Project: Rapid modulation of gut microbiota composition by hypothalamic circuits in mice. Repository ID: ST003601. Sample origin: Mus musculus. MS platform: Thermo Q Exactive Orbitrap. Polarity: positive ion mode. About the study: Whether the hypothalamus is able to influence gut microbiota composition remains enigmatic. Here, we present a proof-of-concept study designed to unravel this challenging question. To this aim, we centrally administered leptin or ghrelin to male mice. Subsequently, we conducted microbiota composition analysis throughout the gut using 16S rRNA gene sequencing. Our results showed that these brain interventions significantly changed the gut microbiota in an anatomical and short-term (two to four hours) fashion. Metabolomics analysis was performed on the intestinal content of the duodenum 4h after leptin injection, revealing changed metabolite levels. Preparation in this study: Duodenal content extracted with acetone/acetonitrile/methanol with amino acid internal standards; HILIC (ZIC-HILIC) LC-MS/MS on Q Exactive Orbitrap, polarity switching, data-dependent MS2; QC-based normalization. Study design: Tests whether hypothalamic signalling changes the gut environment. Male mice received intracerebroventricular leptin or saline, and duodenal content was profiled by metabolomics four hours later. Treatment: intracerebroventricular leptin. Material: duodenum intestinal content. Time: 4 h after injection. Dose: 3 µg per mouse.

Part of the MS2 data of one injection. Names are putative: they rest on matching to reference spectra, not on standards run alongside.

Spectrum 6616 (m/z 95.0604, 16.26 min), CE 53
data = [(54.0343, 100, "C3H4N+ (loss of C2H3N)"), (95.0605, 4, "C5H7N2+ precursor"), (55.0421, 2)]
-> Ion formula C5H7N2+; adduct and structure open.

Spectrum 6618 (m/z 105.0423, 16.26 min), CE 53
data = [(64.0160, 100, "C2H3NNa+ (loss of C2H3N)"), (59.0689, 32), (58.0655, 13)]
-> Ion formula C4H6N2Na+; adduct and structure open. Another ion of the same compound would help confirm this.

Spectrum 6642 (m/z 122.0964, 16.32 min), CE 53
data = [(105.0700, 100, "C8H9+ (loss of NH3)"), (75.0757, 73), (122.0969, 19, "C8H12N+ precursor"), (79.0545, 14, "C6H7+ (loss of C2H5N)"), (103.0546, 8), (95.0494, 7), (77.9606, 4), (58.9956, 4)]
-> Ion formula C8H12N+; adduct and structure open.

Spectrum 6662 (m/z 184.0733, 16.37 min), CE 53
data = [(184.0735, 100, "C5H15NO4P+ precursor"), (86.0965, 73, "C5H12N+ (loss of H3PO4)"), (98.9842, 62, "H4O4P+ (loss of C5H11N)"), (125.0000, 48, "C2H6O4P+ (loss of C3H9N)"), (71.0731, 36), (60.0811, 18, "C3H10N+"), (56.0497, 8, "C3H6N+"), (92.0028, 4), (58.0654, 4, "C3H8N+"), (96.9218, 3)]
-> Ion formula C5H15NO4P+; adduct and structure open.

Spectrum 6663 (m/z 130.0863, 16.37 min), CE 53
data = [(88.0394, 100, "C3H6NO2+ (loss of C3H6)"), (71.0129, 88, "C3H3O2+ (loss of C3H9N)"), (84.0809, 40, "C5H10N+ (loss of CH2O2)"), (57.0703, 15, "C4H9+ (loss of C2H3NO2)"), (74.0966, 13, "C4H12N+ (loss of C2O2)"), (130.0867, 13, "C6H12NO2+ precursor"), (70.0652, 11, "C4H8N+ (loss of C2H4O2)"), (85.0397, 6), (60.0559, 6), (70.0289, 6, "C3H4NO+ (loss of C3H8O)")]
-> Ion C6H12NO2+, likely [M+H]+ of C6H11NO2; structure open.
Possible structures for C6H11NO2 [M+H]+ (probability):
- 0.09 CC(C)NC(=O)C=CO (in silico)
- 0.03 3-propoxyprop-2-enamide, CCCOC=CC(N)=O
- 0.03 3-hydroxy-N-propylprop-2-enamide, CCCNC(=O)C=CO
- 0.85 something else

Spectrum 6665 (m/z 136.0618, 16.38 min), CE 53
data = [(136.0620, 100, "C5H6N5+ precursor"), (119.0355, 24, "C5H3N4+ (loss of NH3)"), (92.0243, 11, "C4H2N3+ (loss of CH4N2)"), (91.0543, 7), (94.0401, 6, "C4H4N3+ (loss of CH2N2)"), (71.9102, 3), (71.9987, 3)]
-> Ion formula C5H6N5+; adduct and structure open. Likely class: Imidazopyrimidines.

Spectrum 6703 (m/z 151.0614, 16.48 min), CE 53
data = [(151.0616, 100, "C6H7N4O+ precursor"), (110.0350, 12, "C4H4N3O+ (loss of C2H3N)"), (133.0511, 6, "C6H5N4+ (loss of H2O)"), (55.0294, 5, "C2H3N2+ (loss of C4H4N2O)"), (94.0400, 4, "C4H4N3+ (loss of C2H3NO)"), (106.0400, 3, "C5H4N3+ (loss of CH3NO)"), (108.0555, 3, "C5H6N3+ (loss of HNCO)"), (82.0401, 3, "C3H4N3+ (loss of C3H3NO)"), (124.0509, 3, "C5H6N3O+ (loss of HCN)"), (81.0448, 3, "C4H5N2+ (loss of C2H2N2O)")]
-> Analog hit: Hypoxanthine | O=c1[nH]cnc2[nH]cnc12 | [M+H]+ | delta +14.0157 | +CH2. Formula C6H6N4O, [M+H]+. The formula is firmer than the structure.

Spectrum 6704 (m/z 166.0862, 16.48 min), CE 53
data = [(120.0809, 100, "C8H10N+ phenylalanine immonium"), (103.0543, 43, "C8H7+ (loss of CH5NO2)"), (95.0492, 11, "C6H7O+ (loss of C3H5NO)"), (93.0700, 5, "C7H9+ (piece *Cc1ccccc1)"), (79.0542, 5, "C6H7+ (piece *c1ccccc1)"), (91.0544, 5, "C7H7+ benzyl/tropylium"), (166.0860, 4, "C9H12NO2+ precursor"), (105.0445, 2), (53.0389, 2, "C4H5+"), (107.0492, 2, "C7H7O+ (loss of C2H5NO)")]
-> C9H11NO2, seen as [M+H]+. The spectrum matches Phenylalanine, NC(Cc1ccccc1)C(=O)O (MSI level 2). Compound class: Organic acids and derivatives > Carboxylic acids and derivatives.

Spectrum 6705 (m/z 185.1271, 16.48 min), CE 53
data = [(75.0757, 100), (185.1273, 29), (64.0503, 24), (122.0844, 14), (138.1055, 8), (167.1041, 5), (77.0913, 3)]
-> Unassigned.

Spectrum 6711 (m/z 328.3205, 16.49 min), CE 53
data = [(72.0809, 100, "C4H10N+"), (328.3210, 84, "C20H42NO2+ precursor"), (90.0913, 22, "C4H12NO+"), (283.2631, 20, "C18H35O2+ (loss of C2H7N)"), (92.0040, 12), (57.0702, 12, "C4H9+"), (70.0654, 11, "C4H8N+"), (71.0857, 8, "C5H11+"), (67.0543, 5, "C5H7+"), (130.0769, 4)]
-> Ion C20H42NO2+, likely [M+H]+ of C20H41NO2; structure open. Likely class: Fatty Acyls.
Possible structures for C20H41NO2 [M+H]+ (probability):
- 0.16 2-(dimethylamino)ethyl hexadecanoate, CCCCCCCCCCCCCCCC(=O)OCCN(C)C
- 0.09 1-(dimethylamino)ethyl hexadecanoate, CCCCCCCCCCCCCCCC(=O)OC(C)N(C)C
- 0.75 something else

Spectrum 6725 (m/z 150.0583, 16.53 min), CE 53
data = [(61.0110, 100, "C2H5S+ (loss of C3H7NO2)"), (56.0499, 80, "C3H6N+ (loss of C2H6O2S)"), (104.0529, 48, "C4H10NS+ (loss of CH2O2)"), (133.0318, 37, "C5H9O2S+ (loss of NH3)"), (102.0550, 16, "C4H8NO2+ (loss of CH4S)"), (87.0263, 12, "C4H7S+ (loss of CH5NO2)"), (74.0237, 9, "C2H4NO2+ (loss of C3H8S)"), (74.0599, 7, "C3H8NO+ (loss of C2H4OS)"), (104.1412, 6), (87.8951, 6)]
-> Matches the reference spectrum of Methionine. Formula C5H11NO2S, ion [M+H]+, structure OC(=O)C(N)CCSC. Belongs to Carboxylic acids and derivatives.

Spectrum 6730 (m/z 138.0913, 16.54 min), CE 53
data = [(121.0649, 100, "C8H9O+ (loss of NH3)"), (95.0491, 78, "C6H7O+ (loss of C2H5N)"), (103.0544, 45, "C8H7+ (loss of H2O + NH3)"), (91.0543, 34, "C7H7+ (loss of CH5NO)"), (105.0450, 25), (93.0698, 22, "C7H9+ (loss of CH3NO)"), (138.0910, 15, "C8H12NO+ precursor"), (53.0390, 12, "C4H5+ (loss of C4H7NO)"), (77.0386, 10, "C6H5+ (loss of C2H7NO)"), (102.9983, 10)]
-> Ion formula C8H12NO+; adduct and structure open. Likely class: Benzene and substituted derivatives.

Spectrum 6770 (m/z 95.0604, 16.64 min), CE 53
data = [(54.0343, 100, "C3H4N+ (loss of C2H3N)"), (95.0605, 4, "C5H7N2+ precursor"), (55.0421, 2)]
-> Ion formula C5H7N2+; adduct and structure open. May be an in-source fragment.

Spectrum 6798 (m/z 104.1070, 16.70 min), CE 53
data = [(58.0655, 100, "C3H8N+ (loss of C2H6O)"), (104.1070, 51, "C5H14NO+ precursor"), (60.0811, 15, "C3H10N+ (loss of C2H4O)"), (87.0442, 14), (69.0336, 4), (86.0601, 4)]
-> Ion formula C5H14NO+; adduct and structure open. Likely class: Organonitrogen compounds. May be an in-source fragment.

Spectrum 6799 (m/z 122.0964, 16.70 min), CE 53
data = [(105.0700, 100, "C8H9+ (loss of NH3)"), (75.0756, 58), (122.0964, 30, "C8H12N+ precursor"), (79.0543, 15, "C6H7+ (loss of C2H5N)"), (103.0541, 11), (95.0493, 10), (69.9065, 4)]
-> Ion formula C8H12N+; adduct and structure open.

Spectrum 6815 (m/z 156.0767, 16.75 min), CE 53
data = [(110.0714, 100, "C5H8N3+ histidine immonium"), (83.0604, 27, "C4H7N2+ (piece *Cc1cnc[nH]1)"), (156.0770, 19, "C6H10N3O2+ precursor"), (93.0447, 16, "C5H5N2+ (loss of CH5NO2)"), (82.0526, 14), (115.0697, 12), (56.0499, 10, "C3H6N+"), (114.0666, 9), (95.0605, 7, "C5H7N2+ (loss of CH3NO2)"), (81.0448, 5, "C4H5N2+ (piece *Cc1cnc[nH]1)")]
-> Putatively histidine (C6H9N3O2, [M+H]+): NC(Cc1cnc[nH]1)C(=O)O. Belongs to Carboxylic acids and derivatives.

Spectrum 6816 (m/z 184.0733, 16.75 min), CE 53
data = [(184.0735, 100, "C5H15NO4P+ precursor"), (98.9842, 68, "H4O4P+ (loss of C5H11N)"), (86.0965, 68, "C5H12N+ (loss of H3PO4)"), (125.0000, 62, "C2H6O4P+ (loss of C3H9N)"), (71.0731, 31), (60.0810, 18, "C3H10N+"), (56.0498, 8, "C3H6N+"), (58.0655, 8, "C3H8N+"), (92.0021, 6), (113.0235, 5)]
-> Ion formula C5H15NO4P+; adduct and structure open.

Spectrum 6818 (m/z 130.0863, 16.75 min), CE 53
data = [(88.0394, 100, "C3H6NO2+ (loss of C3H6)"), (71.0129, 95, "C3H3O2+ (loss of C3H9N)"), (84.0808, 72, "C5H10N+ (loss of CH2O2)"), (130.0864, 25, "C6H12NO2+ precursor"), (57.0702, 19, "C4H9+ (loss of C2H3NO2)"), (70.0652, 17, "C4H8N+ (loss of C2H4O2)"), (74.0964, 16, "C4H12N+ (loss of C2O2)"), (56.0499, 10, "C3H6N+ (loss of C3H6O2)"), (84.0446, 8, "C4H6NO+ (loss of C2H6O)"), (85.0398, 8)]
-> Ion C6H12NO2+, likely [M+H]+ of C6H11NO2; structure open. Likely class: Carboxylic acids and derivatives.
Possible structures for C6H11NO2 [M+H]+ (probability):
- 0.33 Pipecolic acid, O=C(O)C1CCCCN1
- 0.04 2-iminohexanoic acid, CCCCC(=N)C(=O)O
- 0.63 something else

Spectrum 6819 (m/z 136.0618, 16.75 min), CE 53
data = [(136.0619, 100, "C5H6N5+ precursor"), (119.0355, 26, "C5H3N4+ (loss of NH3)"), (92.0243, 8, "C4H2N3+ (loss of CH4N2)"), (91.0545, 8), (67.0293, 5, "C3H3N2+ (loss of C2H3N3)"), (114.9816, 4), (56.0523, 3), (62.8839, 3)]
-> Ion formula C5H6N5+; adduct and structure open. Likely class: Imidazopyrimidines.

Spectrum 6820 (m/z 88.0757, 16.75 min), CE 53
data = [(88.0758, 100, "C4H10NO+ precursor"), (70.0652, 36, "C4H8N+ (loss of H2O)"), (71.0129, 17), (71.0856, 5), (71.9297, 3)]
-> Ion C4H10NO+, likely [M+H]+ of C4H9NO; structure open.
Possible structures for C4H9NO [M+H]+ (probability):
- 0.32 2-(1-Aziridinyl)ethanol, OCCN1CC1
- 0.06 pyrrolidin-3-ol, OC1CCNC1
- 0.05 3-aminobutan-2-one, CC(=O)C(C)N
- 0.57 something else

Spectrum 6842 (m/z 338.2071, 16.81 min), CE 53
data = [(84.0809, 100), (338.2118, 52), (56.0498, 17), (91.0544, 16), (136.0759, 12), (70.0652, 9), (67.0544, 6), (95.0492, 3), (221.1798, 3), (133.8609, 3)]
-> Unassigned.

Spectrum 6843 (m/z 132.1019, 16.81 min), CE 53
data = [(70.0654, 100, "C4H8N+ (loss of C2H6O2)"), (87.0999, 75), (74.0237, 19, "C2H4NO2+ (loss of C4H10)"), (87.0263, 18)]
-> Ion formula C6H14NO2+; adduct and structure open.

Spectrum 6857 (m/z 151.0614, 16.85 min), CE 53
data = [(151.0616, 100, "C6H7N4O+ precursor"), (110.0350, 10, "C4H4N3O+ (loss of C2H3N)"), (133.0510, 6, "C6H5N4+ (loss of H2O)"), (94.0403, 4, "C4H4N3+ (loss of C2H3NO)"), (55.0295, 4, "C2H3N2+ (loss of C4H4N2O)"), (82.0400, 3, "C3H4N3+ (loss of C3H3NO)"), (106.0402, 3, "C5H4N3+ (loss of CH3NO)"), (124.0506, 2, "C5H6N3O+ (loss of HCN)"), (108.0556, 2, "C5H6N3+ (loss of HNCO)"), (81.0447, 2, "C4H5N2+ (loss of C2H2N2O)")]
-> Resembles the [M+H]+ spectrum of Hypoxanthine (O=c1[nH]cnc2[nH]cnc12, m/z 137.0458); the precursor differs by +CH2. Likely C6H6N4O, observed as [M+H]+. The link is tentative.

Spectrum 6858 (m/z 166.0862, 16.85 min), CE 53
data = [(120.0809, 100, "C8H10N+ phenylalanine immonium"), (103.0543, 38, "C8H7+ (loss of CH5NO2)"), (95.0492, 8, "C6H7O+ (loss of C3H5NO)"), (91.0543, 6, "C7H7+ benzyl/tropylium"), (79.0544, 4, "C6H7+ (piece *c1ccccc1)"), (93.0702, 4, "C7H9+ (piece *Cc1ccccc1)"), (166.0857, 3, "C9H12NO2+ precursor"), (107.0494, 2, "C7H7O+ (loss of C2H5NO)"), (105.0449, 2), (53.0389, 2, "C4H5+")]
-> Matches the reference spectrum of Phenylalanine. Formula C9H11NO2, ion [M+H]+, structure NC(Cc1ccccc1)C(=O)O. Class: Organic acids and derivatives / Carboxylic acids and derivatives.

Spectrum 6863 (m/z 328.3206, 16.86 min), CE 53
data = [(328.3211, 100, "C20H42NO2+ precursor"), (72.0809, 93, "C4H10N+"), (283.2633, 19, "C18H35O2+ (loss of C2H7N)"), (90.0914, 19, "C4H12NO+"), (57.0702, 16, "C4H9+"), (70.0652, 16, "C4H8N+"), (317.8769, 6), (263.2543, 6), (307.3344, 6), (179.0847, 5)]
-> Ion C20H42NO2+, likely [M+H]+ of C20H41NO2; structure open. Likely class: Fatty Acyls.
Possible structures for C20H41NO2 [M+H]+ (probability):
- 0.16 2-(dimethylamino)ethyl hexadecanoate, CCCCCCCCCCCCCCCC(=O)OCCN(C)C
- 0.09 1-(dimethylamino)ethyl hexadecanoate, CCCCCCCCCCCCCCCC(=O)OC(C)N(C)C
- 0.75 something else

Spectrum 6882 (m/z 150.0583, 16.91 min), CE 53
data = [(56.0499, 100, "C3H6N+ (loss of C2H6O2S)"), (104.0530, 94, "C4H10NS+ (loss of CH2O2)"), (61.0109, 83, "C2H5S+ (loss of C3H7NO2)"), (133.0320, 61, "C5H9O2S+ (loss of NH3)"), (102.0552, 23, "C4H8NO2+ (loss of CH4S)"), (87.0264, 11, "C4H7S+ (loss of CH5NO2)")]
-> [M+H]+ of Methionine (C5H11NO2S); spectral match. CSCCC(N)C(=O)O. Compound class: Organic acids and derivatives / Carboxylic acids and derivatives.

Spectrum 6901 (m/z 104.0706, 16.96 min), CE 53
data = [(58.0655, 100, "C3H8N+ (loss of CH2O2)"), (104.0707, 18, "C4H10NO2+ precursor"), (60.0811, 13, "C3H10N+ (loss of CO2)"), (87.0441, 13, "C4H7O2+ (loss of NH3)"), (69.0335, 3), (86.0600, 3)]
-> Ion C4H10NO2+, likely [M+H]+ of C4H9NO2; structure open.

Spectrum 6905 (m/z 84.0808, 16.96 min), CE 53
data = [(84.0809, 100, "C5H10N+ precursor"), (56.0499, 23, "C3H6N+ (loss of C2H4)"), (67.0545, 2, "C5H7+ (loss of NH3)")]
-> Ion formula C5H10N+; adduct and structure open. May be an in-source fragment.

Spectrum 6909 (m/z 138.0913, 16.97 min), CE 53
data = [(121.0649, 100, "C8H9O+ (loss of NH3)"), (91.0542, 23, "C7H7+ (loss of CH5NO)"), (93.0702, 17, "C7H9+ (loss of CH3NO)"), (103.0543, 17, "C8H7+ (loss of H2O + NH3)"), (95.0493, 16, "C6H7O+ (loss of C2H5N)"), (138.0918, 14, "C8H12NO+ precursor"), (92.0031, 13), (104.8943, 9), (136.0390, 8)]
-> Ion formula C8H12NO+; adduct and structure open. Likely class: Benzene and substituted derivatives.

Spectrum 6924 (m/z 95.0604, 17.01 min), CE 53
data = [(54.0343, 100, "C3H4N+ (loss of C2H3N)"), (95.0601, 4, "C5H7N2+ precursor"), (53.9979, 3), (55.0421, 2)]
-> Ion formula C5H7N2+; adduct and structure open.

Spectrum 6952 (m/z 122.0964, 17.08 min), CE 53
data = [(105.0700, 100, "C8H9+ (loss of NH3)"), (75.0757, 75), (122.0967, 22, "C8H12N+ precursor"), (79.0543, 16, "C6H7+ (loss of C2H5N)"), (95.0491, 14), (103.0543, 11), (110.0919, 5), (101.0958, 5)]
-> Ion formula C8H12N+; adduct and structure open.

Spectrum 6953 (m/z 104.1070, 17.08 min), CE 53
data = [(58.0655, 100, "C3H8N+ (loss of C2H6O)"), (104.1071, 65, "C5H14NO+ precursor"), (60.0811, 18, "C3H10N+ (loss of C2H4O)"), (87.0442, 10), (69.0335, 5), (86.0601, 4), (72.0810, 2), (86.0968, 2)]
-> Ion formula C5H14NO+; adduct and structure open. Likely class: Organonitrogen compounds.

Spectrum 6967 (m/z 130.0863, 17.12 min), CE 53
data = [(84.0808, 100, "C5H10N+ (loss of CH2O2)"), (88.0395, 62, "C3H6NO2+ (loss of C3H6)"), (71.0129, 45, "C3H3O2+ (loss of C3H9N)"), (130.0866, 28, "C6H12NO2+ precursor"), (57.0701, 11, "C4H9+ (loss of C2H3NO2)"), (56.0497, 10, "C3H6N+ (loss of C3H6O2)"), (74.0966, 8, "C4H12N+ (loss of C2O2)"), (70.0652, 8, "C4H8N+ (loss of C2H4O2)"), (85.0400, 6), (60.0559, 5)]
-> Ion formula C6H12NO2+; adduct and structure open. Likely class: Carboxylic acids and derivatives.

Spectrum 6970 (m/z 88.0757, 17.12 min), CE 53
data = [(88.0758, 100, "C4H10NO+ precursor"), (70.0653, 31, "C4H8N+ (loss of H2O)"), (71.0128, 23)]
-> Ion C4H10NO+, likely [M+H]+ of C4H9NO; structure open.
Possible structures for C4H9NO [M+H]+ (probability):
- 0.15 2-(1-Aziridinyl)ethanol, OCCN1CC1
- 0.06 pyrrolidin-3-ol, OC1CCNC1
- 0.06 Morpholine, C1COCCN1
- 0.04 3-aminobutan-2-one, CC(=O)C(C)N
- 0.69 something else

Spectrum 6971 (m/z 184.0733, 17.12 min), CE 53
data = [(184.0735, 100, "C5H15NO4P+ precursor"), (86.0965, 69, "C5H12N+ (loss of H3PO4)"), (98.9843, 61, "H4O4P+ (loss of C5H11N)"), (124.9999, 51, "C2H6O4P+ (loss of C3H9N)"), (71.0731, 23), (60.0810, 16, "C3H10N+"), (56.0497, 9, "C3H6N+"), (92.0052, 6), (58.0654, 5, "C3H8N+"), (154.8939, 4)]
-> Ion formula C5H15NO4P+; adduct and structure open.

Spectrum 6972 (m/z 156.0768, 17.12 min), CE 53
data = [(110.0714, 100, "C5H8N3+ (loss of CH2O2)"), (83.0605, 31, "C4H7N2+ (loss of C2H3NO2)"), (93.0449, 25, "C5H5N2+ (loss of CH5NO2)"), (115.0697, 23), (156.0772, 18, "C6H10N3O2+ precursor"), (114.0665, 17), (82.0524, 14), (70.0653, 10), (56.0499, 9, "C3H6N+"), (95.0601, 8, "C5H7N2+ (loss of CH3NO2)")]
-> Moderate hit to histidine, NC(Cc1cnc[nH]1)C(=O)O; C6H9N3O2 as [M+H]+. The formula is firmer than the structure. Compound class: Organic acids and derivatives / Carboxylic acids and derivatives.

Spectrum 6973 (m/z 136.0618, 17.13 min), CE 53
data = [(136.0620, 100, "C5H6N5+ precursor"), (119.0353, 24, "C5H3N4+ (loss of NH3)"), (91.0544, 6), (94.0405, 5, "C4H4N3+ (loss of CH2N2)"), (92.0006, 4), (59.9924, 3)]
-> Ion formula C5H6N5+; adduct and structure open.

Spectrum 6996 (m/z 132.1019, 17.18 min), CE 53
data = [(70.0653, 100, "C4H8N+ (loss of C2H6O2)"), (116.0708, 22, "C5H10NO2+ (loss of CH4)"), (87.0998, 12), (74.0235, 3), (50.9637, 2)]
-> Ion C6H14NO2+, likely [M+H]+ of C6H13NO2; structure open.
Possible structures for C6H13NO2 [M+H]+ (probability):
- 0.19 Leucine, CC(C)CC(N)C(=O)O
- 0.81 something else
